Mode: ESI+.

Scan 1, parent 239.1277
mz=83.0497 int=57 <C5H7O+>
mz=85.0290 int=16 <C4H5O2+>
mz=109.1015 int=23 <C8H13+>
mz=119.0858 int=19 <C9H11+>
mz=133.1011 int=19 <C10H13+>
mz=139.0757 int=15 <C8H11O2+>
mz=151.1117 int=21 <C10H15O+ loss of C3H4O3>
mz=153.0912 int=20 <C9H13O2+ loss of C4H6O2>
mz=161.0962 int=18 <C11H13O+ loss of C2H6O3>
mz=179.0704 int=21 <C10H11O3+ loss of C3H8O>
mz=179.1066 int=59 <C11H15O2+ loss of C2H4O2>
mz=181.0862 int=20 <C10H13O3+ loss of C3H6O>
mz=193.1215 int=18
mz=197.0829 int=14
mz=197.1169 int=100 <C11H17O3+ loss of C2H2O>
mz=207.1017 int=14 <C12H15O3+ loss of CH4O>
mz=221.1157 int=14
mz=239.1257 int=45 <C13H19O4+ (precursor)>
-> Ion C13H19O4+, likely [M+H]+ of C13H18O4; structure open. Estimated probability 0.95. It comes off at 6.8 min.

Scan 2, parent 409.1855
mz=73.0290 int=14 <C3H5O2+>
mz=74.0970 int=19
mz=80.0548 int=9
mz=83.0496 int=8 <C5H7O+>
mz=87.0446 int=15 <C4H7O2+>
mz=89.0602 int=79 <C4H9O2+>
mz=91.0546 int=13 <C7H7+>
mz=93.0704 int=36 <C7H9+>
mz=95.0494 int=7 <C6H7O+>
mz=102.0675 int=8
mz=107.0857 int=9 <C8H11+>
mz=119.0856 int=9 <C9H11+>
mz=121.0650 int=100 <C8H9O+>
mz=133.0859 int=33 <C6H13O3+>
mz=135.0802 int=7 <C9H11O+>
mz=145.1011 int=7 <C11H13+>
mz=147.0802 int=8 <C10H11O+>
mz=165.0911 int=19 <C10H13O2+>
-> Ion C21H29O8+, likely [M+H]+ of C21H28O8; structure open. Estimated probability 0.98. It comes off at 6.8 min.

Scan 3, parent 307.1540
mz=99.0444 int=100 <C5H7O2+>
mz=119.0860 int=48 <C9H11+>
mz=131.0856 int=39 <C10H11+>
mz=145.1010 int=49 <C11H13+>
mz=159.0805 int=52 <C11H11O+>
mz=159.1167 int=56 <C12H15+>
mz=161.0962 int=37 <C11H13O+>
mz=173.0961 int=62 <C12H13O+>
mz=187.0750 int=40 <C12H11O2+>
mz=187.1118 int=56 <C13H15O+>
mz=201.0919 int=37 <C13H13O2+>
mz=201.1272 int=52 <C14H17O+>
mz=215.1068 int=56 <C14H15O2+ loss of C3H8O3>
mz=229.1218 int=60
mz=233.1169 int=37 <C14H17O3+ loss of C3H6O2>
mz=247.0961 int=42 <C14H15O4+ loss of C3H8O>
mz=247.1322 int=58
mz=307.1534 int=78 <C17H23O5+ (precursor)>
-> Ion formula C17H23O5+; adduct and structure open. Estimated probability 1.00. It comes off at 6.8 min.

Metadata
Source given for the study: environmental samples
Acquired on: Q Exactive HF
Preparation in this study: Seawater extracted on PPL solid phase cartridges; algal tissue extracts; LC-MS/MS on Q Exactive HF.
Water position: Benthos
Material: seawater dissolved organic matter
Setting: kelp forest site 2
Extract: PPL solid phase extraction
Dataset: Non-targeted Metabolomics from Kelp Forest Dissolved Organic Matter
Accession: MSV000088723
